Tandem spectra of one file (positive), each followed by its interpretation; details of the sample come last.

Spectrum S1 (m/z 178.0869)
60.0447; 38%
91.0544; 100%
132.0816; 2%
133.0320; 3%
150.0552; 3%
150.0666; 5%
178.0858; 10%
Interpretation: Peaks explained: 91.0544 C7H7+, 60.0447 C2H6NO+. Composition C10H12NO2+; not identified further. Eluted at 77 s.
Ranked candidates for C10H11NO2 [M+H]+: 0.06 benzylpenilloaldehyde, O=CCNC(=O)Cc1ccccc1; 0.04 N-formyl-N-methyl-2-phenylacetamide, CN(C=O)C(=O)Cc1ccccc1; 0.90 none of these

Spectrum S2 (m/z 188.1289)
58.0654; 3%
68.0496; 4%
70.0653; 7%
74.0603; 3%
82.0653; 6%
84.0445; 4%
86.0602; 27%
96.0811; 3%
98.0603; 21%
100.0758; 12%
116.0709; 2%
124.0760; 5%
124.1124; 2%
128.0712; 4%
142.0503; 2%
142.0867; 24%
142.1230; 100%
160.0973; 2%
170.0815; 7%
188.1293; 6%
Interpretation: C9H18NO3+; most likely C9H17NO3 as [M+H]+. No structure assigned. Eluted at 84 s.
Ranked candidates for C9H17NO3 [M+H]+: 0.20 4-methyl-2-(2-oxopropylamino)pentanoic acid, CC(=O)CNC(CC(C)C)C(=O)O; 0.05 3-methyl-2-(2-oxopropylamino)pentanoic acid, CCC(C)C(NCC(C)=O)C(=O)O; 0.75 none of these

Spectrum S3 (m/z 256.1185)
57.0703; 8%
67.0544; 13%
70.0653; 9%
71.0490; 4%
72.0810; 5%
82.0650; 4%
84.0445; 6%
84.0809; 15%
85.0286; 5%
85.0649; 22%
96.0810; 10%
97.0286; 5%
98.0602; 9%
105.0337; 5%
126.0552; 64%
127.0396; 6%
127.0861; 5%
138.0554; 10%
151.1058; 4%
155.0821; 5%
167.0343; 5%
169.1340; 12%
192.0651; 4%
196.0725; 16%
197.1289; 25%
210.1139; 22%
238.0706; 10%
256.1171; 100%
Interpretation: Composition C12H18NO5+; not identified further. Eluted at 81 s.

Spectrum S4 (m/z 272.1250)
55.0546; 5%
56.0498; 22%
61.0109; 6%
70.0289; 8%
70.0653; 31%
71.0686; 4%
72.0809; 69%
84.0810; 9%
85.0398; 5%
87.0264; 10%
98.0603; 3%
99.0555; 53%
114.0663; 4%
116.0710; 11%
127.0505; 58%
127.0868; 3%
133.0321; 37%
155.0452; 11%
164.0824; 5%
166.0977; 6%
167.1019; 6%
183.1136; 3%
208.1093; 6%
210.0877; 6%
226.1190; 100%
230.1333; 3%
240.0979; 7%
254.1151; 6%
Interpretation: C11H18N3O5+; most likely C11H17N3O5 as [M+H]+. No structure assigned. Eluted at 82 s.

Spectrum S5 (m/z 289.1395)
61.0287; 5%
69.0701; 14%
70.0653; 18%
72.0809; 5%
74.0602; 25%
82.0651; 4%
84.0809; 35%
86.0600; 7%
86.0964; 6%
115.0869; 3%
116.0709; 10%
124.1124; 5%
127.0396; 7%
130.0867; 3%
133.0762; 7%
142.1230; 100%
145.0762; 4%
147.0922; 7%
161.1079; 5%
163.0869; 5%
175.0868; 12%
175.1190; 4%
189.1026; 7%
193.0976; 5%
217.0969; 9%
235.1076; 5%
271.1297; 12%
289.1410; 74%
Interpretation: C12H21N2O6+; most likely C12H20N2O6 as [M+H]+. No structure assigned. Likely class: Diazines. Eluted at 81 s.

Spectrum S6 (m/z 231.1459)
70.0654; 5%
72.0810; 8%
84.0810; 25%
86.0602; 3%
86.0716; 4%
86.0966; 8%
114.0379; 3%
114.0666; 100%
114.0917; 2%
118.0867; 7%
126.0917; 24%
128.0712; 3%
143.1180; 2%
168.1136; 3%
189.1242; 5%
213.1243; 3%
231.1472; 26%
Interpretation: C9H19N4O3+; most likely C9H18N4O3 as [M+H]+. No structure assigned. Likely class: Carboxylic acids and derivatives. Eluted at 90 s.
Ranked candidates for C9H18N4O3 [M+H]+: 0.30 CC(C)C(NC(=O)CN(C)C(=N)N)C(=O)O; 0.07 CC(NC(=N)N)C(=O)NC(C(=O)O)C(C)C (in silico); 0.63 none of these

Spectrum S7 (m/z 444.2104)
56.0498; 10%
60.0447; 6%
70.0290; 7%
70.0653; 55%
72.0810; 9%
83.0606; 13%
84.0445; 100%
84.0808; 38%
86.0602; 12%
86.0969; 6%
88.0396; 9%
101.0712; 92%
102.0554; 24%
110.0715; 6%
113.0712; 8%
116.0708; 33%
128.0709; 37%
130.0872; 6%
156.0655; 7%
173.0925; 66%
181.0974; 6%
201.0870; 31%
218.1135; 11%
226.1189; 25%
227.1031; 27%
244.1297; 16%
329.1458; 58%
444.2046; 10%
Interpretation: C18H30N5O8+; most likely C18H29N5O8 as [M+H]+. No structure assigned. Eluted at 88 s.

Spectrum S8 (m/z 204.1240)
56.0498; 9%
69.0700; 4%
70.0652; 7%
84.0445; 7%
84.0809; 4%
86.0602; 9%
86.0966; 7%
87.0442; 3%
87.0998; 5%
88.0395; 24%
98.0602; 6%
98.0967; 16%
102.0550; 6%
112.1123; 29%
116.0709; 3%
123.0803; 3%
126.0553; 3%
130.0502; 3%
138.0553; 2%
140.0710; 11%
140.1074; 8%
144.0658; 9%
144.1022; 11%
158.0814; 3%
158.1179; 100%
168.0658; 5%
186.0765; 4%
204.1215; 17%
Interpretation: Composition C9H18NO4+; not identified further. Likely class: Carboxylic acids and derivatives. Eluted at 75 s.

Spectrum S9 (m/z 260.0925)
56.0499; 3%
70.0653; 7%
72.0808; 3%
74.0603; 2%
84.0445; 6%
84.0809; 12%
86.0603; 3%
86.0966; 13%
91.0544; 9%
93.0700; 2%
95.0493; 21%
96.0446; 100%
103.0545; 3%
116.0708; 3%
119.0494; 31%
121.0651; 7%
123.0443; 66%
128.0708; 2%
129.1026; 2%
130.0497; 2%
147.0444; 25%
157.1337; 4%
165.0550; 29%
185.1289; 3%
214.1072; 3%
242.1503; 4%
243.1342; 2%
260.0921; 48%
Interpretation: C14H14NO4+; most likely C14H14NO4 as [M]+. No structure assigned. Eluted at 87 s.
Ranked candidates for C14H14NO4 [M]+: 0.22 O=C(O)C(Cc1ccc(O)cc1)[n+]1cccc(O)c1 (in silico); 0.78 none of these

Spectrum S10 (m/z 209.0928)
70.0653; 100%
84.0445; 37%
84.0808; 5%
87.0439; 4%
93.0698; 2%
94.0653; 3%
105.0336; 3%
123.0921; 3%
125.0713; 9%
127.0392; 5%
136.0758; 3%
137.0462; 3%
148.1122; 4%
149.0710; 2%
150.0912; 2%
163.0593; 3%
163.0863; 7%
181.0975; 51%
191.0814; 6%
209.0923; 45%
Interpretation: Composition C10H13N2O3+; not identified further. Likely class: Carboxylic acids and derivatives. Eluted at 76 s.

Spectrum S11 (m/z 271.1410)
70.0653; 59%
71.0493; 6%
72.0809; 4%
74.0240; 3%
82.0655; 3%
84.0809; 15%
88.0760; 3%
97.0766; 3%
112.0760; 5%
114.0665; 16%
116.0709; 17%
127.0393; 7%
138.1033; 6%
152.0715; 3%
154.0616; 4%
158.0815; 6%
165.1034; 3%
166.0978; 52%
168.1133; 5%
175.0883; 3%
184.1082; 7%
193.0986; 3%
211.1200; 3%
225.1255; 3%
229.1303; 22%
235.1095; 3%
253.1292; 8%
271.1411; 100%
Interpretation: C11H19N4O4+; most likely C11H18N4O4 as [M+H]+. No structure assigned. Likely class: Carboxylic acids and derivatives. Eluted at 81 s.
Ranked candidates for C11H18N4O4 [M+H]+: 0.19 CC(=O)NC(CCCN=C1NC(=O)C(C)N1)C(=O)O (in silico); 0.81 none of these

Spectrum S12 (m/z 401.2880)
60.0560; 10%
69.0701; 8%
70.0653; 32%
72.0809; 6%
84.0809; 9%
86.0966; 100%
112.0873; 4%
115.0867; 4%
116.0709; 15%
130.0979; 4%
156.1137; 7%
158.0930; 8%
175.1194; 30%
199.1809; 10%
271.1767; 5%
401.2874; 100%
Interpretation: isoleucylleucylarginine, CCC(C)C(N)C(=O)NC(CC(C)C)C(=O)NC(CCCN=C(N)N)C(=O)O or a close isomer (C18H36N6O4, [M+H]+). Likely class: Polypeptides. Eluted at 79 s.
Ranked candidates for C18H36N6O4 [M+H]+: 0.30 leucylleucylarginine, CC(C)CC(N)C(=O)NC(CC(C)C)C(=O)NC(CCCN=C(N)N)C(=O)O; 0.04 isoleucylleucylarginine, CCC(C)C(N)C(=O)NC(CC(C)C)C(=O)NC(CCCN=C(N)N)C(=O)O; 0.03 leucylisoleucylarginine, CCC(C)C(NC(=O)C(N)CC(C)C)C(=O)NC(CCCN=C(N)N)C(=O)O; 0.63 none of these

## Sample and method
Source: Mus musculus
MS platform: Q Exactive
Sample: strain: C57BL/6J; method: Q Exactive; material: feces
Study: Hyperglycemic Gut Antibiotic Resilience
Keywords: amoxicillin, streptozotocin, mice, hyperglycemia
